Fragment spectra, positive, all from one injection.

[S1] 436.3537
84.081 = 89 C5H10N+, 112.112 = 221 C7H14N+, 124.112 = 30 C8H14N+, 129.139 = 60 C7H17N2+, 170.117 = 67 C9H16NO2+, 209.165 = 33 C12H21N2O+, 210.149 = 22 C12H20NO2+, 223.180 = 24 C13H23N2O+, 224.164 = 48 C13H22NO2+, 227.176 = 30 C12H23N2O2+, 281.223 = 24 C16H29N2O2+, 290.211 = 20 C18H28NO2+, 298.249 = 35 C16H32N3O2+, 348.254 = 29 C21H34NO3+ (loss of C4H12N2), 389.316 = 63 C24H41N2O2+ (loss of CH5NO), 418.343 = 47 C25H44N3O2+ (loss of H2O), 419.326 = 151 C25H43N2O3+ (loss of NH3), 436.353 = 999 C25H46N3O3+ precursor
ID: C25H46N3O3+; most likely C25H45N3O3 as [M+H]+. No structure assigned. Elutes at 3.5 min.

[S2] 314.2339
85.028 = 999 C4H5O2+, 111.985 = 14, 131.129 = 27, 135.117 = 27, 144.102 = 29, 145.037 = 16, 153.127 = 112 C10H17O+, 157.050 = 84 C7H9O4+, 157.108 = 23, 171.138 = 53 C10H19O2+, 173.046 = 17, 190.982 = 17, 208.264 = 14, 253.964 = 31, 255.159 = 279 C14H23O4+ (loss of C3H9N), 271.974 = 134, 314.233 = 662 C17H32NO4+ precursor
ID: CAR 10:1, C17H31NO4, [M+H]+; acylcarnitine by its class-specific fragments. Double-bond position and branching are not determined. Elutes at 3.5 min.

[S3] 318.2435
81.070 = 22 C6H9+, 93.070 = 22 C7H9+, 95.085 = 18 C7H11+, 107.086 = 32 C8H11+, 121.065 = 10 C8H9O+, 128.107 = 208 C7H14NO+, 133.101 = 15 C10H13+, 154.122 = 20 C9H16NO+, 182.154 = 21 C11H20NO+, 208.170 = 40 C13H22NO+, 218.864 = 10, 318.243 = 999 C20H32NO2+ precursor
ID: The ion is C20H32NO2+. Elutes at 3.6 min.

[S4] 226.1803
81.070 = 199 C6H9+, 83.086 = 209 C6H11+, 93.070 = 93 C7H9+, 95.085 = 187 C7H11+, 97.065 = 62 C6H9O+, 97.101 = 147 C7H13+, 107.086 = 161 C8H11+, 111.080 = 68 C7H11O+, 121.101 = 131 C9H13+, 124.112 = 59 C8H14N+, 162.007 = 76, 163.148 = 309 C12H19+ (loss of CH5NO2), 173.132 = 79 C13H17+ (loss of 2 H2O + NH3), 180.175 = 687 C12H22N+ (loss of CH2O2), 181.159 = 120 C12H21O+ (loss of CH3NO), 198.185 = 96, 208.170 = 74 C13H22NO+ (loss of H2O), 226.180 = 999 C13H24NO2+ precursor
ID: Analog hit: Brassylic acid | O=C(O)CCCCCCCCCCCC(=O)O | [M+H-H2O]+ | delta -0.9840 | +HN -O. That gives C13H24NO2+. Treat the relationship as a lead only. Elutes at 3.6 min.

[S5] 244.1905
81.070 = 66 C6H9+, 83.086 = 54 C6H11+, 93.070 = 21, 95.085 = 55 C7H11+, 97.065 = 16, 97.101 = 41 C7H13+, 107.085 = 48 C8H11+, 111.080 = 22, 121.101 = 40 C9H13+, 124.112 = 20, 163.148 = 128 C12H19+ (loss of CH7NO3), 173.132 = 41 C13H17+ (loss of H9NO3), 180.175 = 248 C12H22N+ (loss of CH2O2 + H2O), 181.159 = 55 C12H21O+ (loss of CH5NO2), 198.185 = 57 C12H24NO+ (loss of CH2O2), 208.169 = 52 C13H22NO+ (loss of 2 H2O), 226.180 = 999 C13H24NO2+ (loss of H2O), 227.164 = 21
ID: C13H26NO3+; most likely C13H25NO3 as [M+H]+. No structure assigned. Class: Fatty Acyls. Elutes at 3.6 min.
Ranked candidates for C13H25NO3 [M+H]+: 13-amino-13-oxotridecanoic acid, NC(=O)CCCCCCCCCCCC(=O)O (in silico), p=0.21 | none of these, p=0.79

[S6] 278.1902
84.081 = 54 C5H10N+, 90.977 = 14, 91.054 = 259 C7H7+ benzyl/tropylium, 105.070 = 216 C8H9+, 117.070 = 180 C9H9+, 129.070 = 24 C10H9+, 155.086 = 58 C12H11+, 178.078 = 17, 179.085 = 27 C14H11+ (loss of C6H13N), 191.086 = 112 C15H11+ (loss of C5H13N), 193.100 = 14 C15H13+ (loss of C5H11N), 204.093 = 22, 205.101 = 45 C16H13+ (piece *C=C1c2ccccc2CCc2ccccc21), 218.109 = 60 C17H14+•, 219.175 = 27, 230.229 = 14, 233.132 = 381 C18H17+ (loss of C2H7N), 278.190 = 999 C20H24N+ precursor
ID: Amitriptyline, C20H23N, [M+H]+, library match (level 2). SMILES CN(C)CCC=C1c2ccccc2CCc2ccccc21. Compound class: Benzenoids > Dibenzocycloheptenes. Elutes at 3.6 min.

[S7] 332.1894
93.070 = 31, 130.069 = 33, 150.128 = 34, 152.143 = 56 C10H18N+, 159.084 = 36, 167.089 = 105 C10H15S+, 169.105 = 56 C10H17S+, 179.107 = 36, 184.115 = 89 C10H18NS+, 186.131 = 66 C10H20NS+, 198.149 = 590 C11H20NO2+, 202.126 = 999 C10H20NOS+, 213.094 = 32, 230.121 = 56 C11H20NO2S+, 248.132 = 468 C11H22NO3S+ (loss of C5H8O), 286.183 = 30, 314.179 = 35, 332.189 = 101 C16H30NO4S+ precursor
ID: C16H30NO4S+; most likely C16H29NO4S as [M+H]+. No structure assigned. Elutes at 3.7 min.

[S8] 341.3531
81.070 = 14, 83.086 = 15, 84.081 = 146 C5H10N+, 95.085 = 18, 109.101 = 14, 140.144 = 23, 198.186 = 15, 278.284 = 999 C19H36N+ (loss of C2H9NO), 282.207 = 37, 296.295 = 756 C19H38NO+ (loss of C2H7N), 306.315 = 49 C21H40N+ (loss of H2O + NH3), 324.326 = 42 C21H42NO+ (loss of NH3), 341.353 = 616 C21H45N2O+ precursor
ID: The ion is C21H45N2O+. Elutes at 3.7 min.

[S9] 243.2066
79.054 = 190 C6H7+, 81.070 = 578 C6H9+, 83.086 = 709 C6H11+, 93.070 = 283 C7H9+, 95.085 = 536 C7H11+, 96.081 = 162 C6H10N+, 97.065 = 189 C6H9O+, 97.101 = 494 C7H13+, 107.086 = 464 C8H11+, 121.101 = 392 C9H13+, 138.127 = 150 C9H16N+, 163.148 = 567 C12H19+ (loss of CH8N2O2), 180.174 = 601 C12H22N+ (loss of CH5NO2), 181.159 = 339 C12H21O+ (loss of CH6N2O), 208.169 = 999 C13H22NO+ (loss of H2O + NH3), 210.186 = 179, 226.181 = 138 C13H24NO2+ (loss of NH3), 243.206 = 231 C13H27N2O2+ precursor
ID: The ion is C13H27N2O2+. Elutes at 3.7 min.
Ranked candidates for C13H23NO2 [M+NH4]+: 12-cyanododecanoic acid, N#CCCCCCCCCCCCC(=O)O, p=0.32 | none of these, p=0.68

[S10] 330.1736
85.065 = 112 C5H9O+, 90.977 = 175, 96.081 = 131 C6H10N+, 130.068 = 339 C6H12NS+, 131.086 = 99 C10H11+, 142.086 = 183 C7H12NO2+, 148.112 = 88 C10H14N+, 150.128 = 196 C10H16N+, 165.073 = 419 C10H13S+, 177.091 = 90 C11H13O2+, 182.100 = 181 C10H16NS+, 184.115 = 418 C10H18NS+, 200.110 = 206 C10H18NOS+, 210.095 = 115 C11H16NOS+, 211.079 = 92 C11H15O2S+, 220.935 = 86, 228.105 = 999 C11H18NO2S+, 246.116 = 196 C11H20NO3S+ (loss of C5H8O)
ID: C16H28NO4S+; most likely C16H27NO4S as [M+H]+. No structure assigned. Class: Carboxylic acids and derivatives. Elutes at 3.7 min.

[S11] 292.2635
81.070 = 277 C6H9+, 84.081 = 257 C5H10N+, 93.070 = 138 C7H9+, 95.085 = 377 C7H11+, 105.070 = 169 C8H9+, 107.085 = 266 C8H11+, 109.101 = 149 C8H13+, 119.085 = 189 C9H11+, 121.101 = 153 C9H13+, 133.101 = 105 C10H13+, 135.116 = 114 C10H15+, 138.128 = 192 C9H16N+, 147.117 = 142 C11H15+, 159.117 = 87 C12H15+, 164.143 = 343 C11H18N+, 180.175 = 90 C12H22N+, 274.253 = 935 C19H32N+ (loss of H2O), 292.263 = 999 C19H34NO+ precursor
ID: The ion is C19H34NO+. Elutes at 3.8 min.

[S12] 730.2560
98.060 = 45, 111.044 = 85 C6H7O2+, 115.039 = 25, 125.060 = 15, 126.055 = 77, 126.091 = 22, 135.117 = 22, 145.101 = 18, 154.086 = 153 C8H12NO2+, 163.112 = 38, 172.097 = 854 C8H14NO3+, 181.122 = 120 C11H17O2+, 362.025 = 80, 419.085 = 18, 532.129 = 62 C21H26NO15+, 533.117 = 23, 550.140 = 999 C21H28NO16+, 730.256 = 85 C32H44NO18+ precursor
ID: The ion is best explained as C32H44NO18+. Elutes at 3.8 min.

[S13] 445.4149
81.070 = 219 C6H9+, 84.081 = 42 C5H10N+, 95.085 = 234 C7H11+, 98.038 = 42, 105.987 = 41, 109.101 = 145 C8H13+, 121.100 = 44 C9H13+, 123.116 = 64 C9H15+, 137.132 = 594 C10H17+, 140.143 = 80 C9H18N+, 149.133 = 101 C11H17+, 154.122 = 87 C9H16NO+, 156.138 = 203 C9H18NO+, 195.027 = 48, 224.201 = 463 C14H26NO+, 276.268 = 999 C19H34N+, 292.115 = 50, 445.416 = 827 C29H53N2O+ precursor
ID: C29H53N2O+; most likely C29H52N2O as [M+H]+. No structure assigned. Class: Prenol lipids. Elutes at 3.8 min.

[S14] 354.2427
85.028 = 45 C4H5O2+, 91.054 = 84 C7H7+, 95.086 = 124 C7H11+, 117.070 = 57 C9H9+, 119.085 = 23 C9H11+, 120.081 = 46 C8H10N+, 129.070 = 26 C10H9+, 137.096 = 50 C9H13O+, 141.070 = 39 C11H9+, 143.085 = 239 C11H11+, 151.112 = 95 C10H15O+, 157.101 = 28 C12H13+, 179.107 = 62 C11H15O2+, 195.116 = 30 C15H15+, 207.138 = 31 C13H19O2+, 211.132 = 30, 336.233 = 32 C23H30NO+ (loss of H2O), 354.243 = 999 C23H32NO2+ precursor
ID: The ion is C23H32NO2+. Elutes at 3.9 min.

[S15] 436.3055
79.054 = 84 C6H7+, 81.070 = 59 C6H9+, 85.028 = 999 C4H5O2+, 91.054 = 91 C7H7+, 93.070 = 100 C7H9+, 95.085 = 148 C7H11+, 105.070 = 94 C8H9+, 119.086 = 104 C9H11+, 121.101 = 75 C9H13+, 131.085 = 56 C10H11+, 133.101 = 106 C10H13+, 144.102 = 96 C7H14NO2+, 145.101 = 60 C11H13+, 147.117 = 80 C11H15+, 159.117 = 61 C12H15+, 275.201 = 57 C18H27O2+, 418.295 = 313 C25H40NO4+ (loss of H2O), 436.306 = 993 C25H42NO5+ precursor
ID: acylcarnitine; CAR 18:4;O; C25H41NO5; [M+H]+. Elutes at 3.9 min.

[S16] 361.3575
79.054 = 28 C6H7+, 81.070 = 682 C6H9+, 84.081 = 62 C5H10N+, 86.096 = 44 C5H12N+, 93.070 = 27, 95.086 = 163 C7H11+, 107.085 = 29 C8H11+, 109.101 = 30 C8H13+, 121.101 = 68 C9H13+, 137.132 = 115 C10H17+, 138.128 = 40 C9H16N+, 140.143 = 225 C9H18N+, 149.132 = 29 C11H17+, 157.170 = 152 C9H21N2+, 276.268 = 24, 290.284 = 125 C20H36N+ (loss of C4H9N), 344.331 = 57 C24H42N+ (loss of NH3), 361.358 = 999 C24H45N2+ precursor
ID: C24H45N2+; most likely C24H44N2 as [M+H]+. No structure assigned. Elutes at 3.9 min.
Ranked candidates for C24H44N2 [M+H]+: CC(C)=CCCC(C)=CCCC(C)=CCN(CC=C(C)C)CCCCN (in silico), p=0.21 | none of these, p=0.79

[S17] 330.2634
85.028 = 999 C4H5O2+, 85.101 = 23, 90.977 = 49, 95.086 = 14, 144.102 = 23, 169.159 = 57 C11H21O+, 220.934 = 28, 271.190 = 116 C15H27O4+ (loss of C3H9N), 330.264 = 548 C18H36NO4+ precursor
ID: Lipid: CAR 11:0 (C18H35NO4, [M+H]+). The spectrum gives chain length, not branching or attachment site. Elutes at 4.0 min.

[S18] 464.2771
81.070 = 400 C6H9+, 83.085 = 70 C6H11+, 86.096 = 96, 95.085 = 372 C7H11+, 97.064 = 38, 97.101 = 39, 101.047 = 36, 107.086 = 60 C8H11+, 109.101 = 194 C8H13+, 122.970 = 40, 123.117 = 70 C9H15+, 133.101 = 47 C10H13+, 134.071 = 36, 161.085 = 35, 207.210 = 253 C15H27+, 231.211 = 104 C17H27+, 249.221 = 69 C17H29O+, 323.258 = 999 C20H35O3+
ID: Fragments are those of a lysophosphatidylethanolamine. Mass fits LPE 17:2, C22H42NO7P, as [M+H]+. Elutes at 4.0 min.

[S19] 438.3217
79.054 = 56 C6H7+, 81.070 = 79 C6H9+, 85.028 = 799 C4H5O2+, 93.070 = 129 C7H9+, 95.085 = 79 C7H11+, 105.070 = 49 C8H9+, 107.085 = 80 C8H11+, 109.101 = 38 C8H13+, 121.101 = 103 C9H13+, 135.117 = 89 C10H15+, 144.102 = 96 C7H14NO2+, 161.132 = 50 C12H17+, 197.133 = 39 C15H17+, 210.808 = 38, 260.197 = 35, 306.298 = 33, 420.309 = 371 C25H42NO4+ (loss of H2O), 438.321 = 999 C25H44NO5+ precursor
ID: [M+H]+ of CAR 18:3;O, C25H43NO5 (rule-based lipid annotation). The places of the oxygens and of any double bond are not determined. Elutes at 4.0 min.

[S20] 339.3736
83.086 = 48 C6H11+, 97.101 = 34, 116.950 = 11, 173.876 = 11, 235.798 = 12, 294.315 = 999 C20H40N+ (loss of C2H7N), 322.347 = 740 C22H44N+ (loss of NH3), 339.373 = 479 C22H47N2+ precursor
ID: C22H47N2+; most likely C22H46N2 as [M+H]+. No structure assigned. Class: Organonitrogen compounds. Elutes at 4.1 min.
Ranked candidates for C22H46N2 [M+H]+: CCCCCCCCC=CCCCCCCCCCNCCCN (in silico), p=0.13 | none of these, p=0.87

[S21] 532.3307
81.070 = 138 C6H9+, 95.085 = 119 C7H11+, 107.085 = 137 C8H11+, 109.101 = 726 C8H13+, 147.117 = 120 C11H15+, 159.117 = 163 C12H15+, 201.163 = 147 C15H21+, 215.180 = 140 C16H23+, 253.196 = 238 C19H25+, 255.210 = 261 C19H27+, 271.206 = 150 C19H27O+, 273.221 = 140 C19H29O+, 363.303 = 163, 381.314 = 395, 399.325 = 414, 461.272 = 999 C27H41O4S+ (loss of H9NO3), 479.281 = 288 C27H43O5S+ (loss of 2 H2O + NH3), 497.292 = 184 C27H45O6S+ (loss of H2O + NH3)
ID: C27H50NO7S+; most likely C27H46O7S as [M+NH4]+. No structure assigned. Class: Steroids and steroid derivatives. Elutes at 4.1 min.

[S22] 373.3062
90.977 = 39, 97.076 = 21, 113.071 = 12, 115.087 = 999 C5H11N2O+, 116.070 = 87 C5H10NO2+, 133.097 = 21, 141.066 = 26, 157.097 = 14, 158.081 = 14, 158.964 = 14, 236.908 = 10, 319.274 = 21, 337.285 = 97 C20H37N2O2+ (loss of 2 H2O), 355.295 = 169 C20H39N2O3+ (loss of H2O), 355.335 = 16, 356.281 = 29, 373.305 = 78 C20H41N2O4+ precursor
ID: C20H41N2O4+; most likely C20H40N2O4 as [M+H]+. No structure assigned. Class: Carboxylic acids and derivatives. Elutes at 4.1 min.

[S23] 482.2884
79.055 = 48 C6H7+, 81.070 = 258 C6H9+, 83.086 = 67 C6H11+, 84.056 = 41, 87.977 = 52, 95.085 = 312 C7H11+, 103.039 = 41 C4H7O3+, 109.101 = 160 C8H13+, 164.140 = 43, 207.210 = 166 C15H27+, 231.211 = 100 C17H27+, 232.877 = 45, 249.221 = 100 C17H29O+, 275.956 = 43, 323.258 = 999 C20H35O3+, 396.945 = 49, 420.070 = 45
ID: The ion is C22H45NO8P+. Class: Glycerophospholipids. Elutes at 4.1 min.

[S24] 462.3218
79.054 = 144 C6H7+, 85.028 = 799 C4H5O2+, 86.097 = 269 C5H12N+, 87.100 = 87, 91.054 = 136 C7H7+, 93.070 = 120 C7H9+, 95.086 = 129 C7H11+, 105.070 = 106 C8H9+, 107.085 = 91 C8H11+, 117.070 = 96 C9H9+, 119.085 = 155 C9H11+, 131.085 = 116 C10H11+, 144.102 = 73 C7H14NO2+, 157.101 = 67 C12H13+, 385.318 = 51, 421.234 = 89, 444.310 = 417 C27H42NO4+ (loss of H2O), 462.322 = 999 C27H44NO5+ precursor
ID: The ion is C27H44NO5+. Class: Fatty Acyls. Elutes at 4.1 min.

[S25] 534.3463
81.070 = 94 C6H9+, 95.086 = 101 C7H11+, 109.101 = 89 C8H13+, 133.101 = 73 C10H13+, 145.101 = 78 C11H13+, 147.117 = 80 C11H15+, 159.117 = 109 C12H15+, 161.132 = 75 C12H17+, 213.164 = 65 C16H21+, 215.180 = 83 C16H23+, 227.180 = 77 C17H23+, 241.195 = 81 C18H25+, 255.210 = 70 C19H27+, 365.320 = 171, 383.331 = 293, 401.341 = 311, 463.287 = 999 C27H43O4S+ (loss of H9NO3), 481.298 = 201 C27H45O5S+ (loss of 2 H2O + NH3)
ID: C27H52NO7S+; most likely C27H48O7S as [M+NH4]+. No structure assigned. Class: Steroids and steroid derivatives. Elutes at 4.1 min.
Ranked candidates for C27H48O7S [M+NH4]+: CC(CCCC(C)C1CCC2C3C(O)CC4CC(O)CCC4(C)C3CC(O)C12C)COS(=O)(=O)O (in silico), p=0.13 | none of these, p=0.87

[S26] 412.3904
81.070 = 67 C6H9+, 83.086 = 55 C6H11+, 85.101 = 40, 95.085 = 67 C7H11+, 97.101 = 74 C7H13+, 109.101 = 48 C8H13+, 110.060 = 23, 111.117 = 53 C8H15+, 125.132 = 30, 213.090 = 35, 239.178 = 23, 271.227 = 34, 292.263 = 177, 297.316 = 30, 324.289 = 999 C20H38NO2+ (loss of C4H12N2), 341.316 = 153 C20H41N2O2+ (loss of C4H9N), 395.363 = 382 C24H47N2O2+ (loss of NH3), 412.389 = 682 C24H50N3O2+ precursor
ID: C24H50N3O2+; most likely C24H49N3O2 as [M+H]+. No structure assigned. Elutes at 4.2 min.

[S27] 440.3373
78.012 = 30, 81.070 = 255 C6H9+, 85.028 = 999 C4H5O2+, 95.085 = 270 C7H11+, 107.085 = 41 C8H11+, 109.101 = 88 C8H13+, 121.101 = 36, 123.117 = 109 C9H15+, 142.938 = 61, 144.102 = 67 C7H14NO2+, 161.132 = 46 C12H17+, 180.809 = 33, 243.212 = 40, 363.253 = 85 C22H35O4+ (loss of C3H11NO), 422.326 = 596 C25H44NO4+ (loss of H2O), 440.337 = 904 C25H46NO5+ precursor
ID: acylcarnitine; CAR 18:2;O; C25H45NO5; [M+H]+. Elutes at 4.2 min.

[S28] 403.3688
84.081 = 243 C5H10N+, 107.085 = 14, 109.101 = 31 C8H13+, 114.091 = 192 C6H12NO+, 121.101 = 25, 131.118 = 42 C6H15N2O+, 135.117 = 25, 143.118 = 691 C7H15N2O+, 149.132 = 36 C11H17+, 199.182 = 12, 205.195 = 29 C15H25+, 211.180 = 47 C12H23N2O+, 335.306 = 229 C21H39N2O+ (loss of C5H8), 398.737 = 11, 403.368 = 999 C26H47N2O+ precursor
ID: C26H47N2O+; most likely C26H46N2O as [M+H]+. No structure assigned. Class: Carboxylic acids and derivatives. Elutes at 4.2 min.

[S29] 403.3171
85.076 = 107 C4H9N2+, 86.060 = 76 C4H8NO+, 113.071 = 11, 114.055 = 148 C5H8NO2+, 131.081 = 999 C5H11N2O2+, 132.065 = 23, 149.092 = 19, 157.061 = 19, 173.092 = 27, 349.285 = 25, 367.295 = 118 C21H39N2O3+ (loss of 2 H2O), 385.306 = 186 C21H41N2O4+ (loss of H2O), 403.312 = 14 C21H43N2O5+ precursor
ID: C21H43N2O5+; most likely C21H42N2O5 as [M+H]+. No structure assigned. Class: Carboxylic acids and derivatives. Elutes at 4.3 min.

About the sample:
Species: Tunicata
Mass spectrometer: 6545 Q-TOF LC/MS
Preparation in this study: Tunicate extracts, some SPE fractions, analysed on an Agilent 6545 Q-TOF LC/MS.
Method: Agilent 6545 Q-TOF LC/MS
Material: tunicate
Study: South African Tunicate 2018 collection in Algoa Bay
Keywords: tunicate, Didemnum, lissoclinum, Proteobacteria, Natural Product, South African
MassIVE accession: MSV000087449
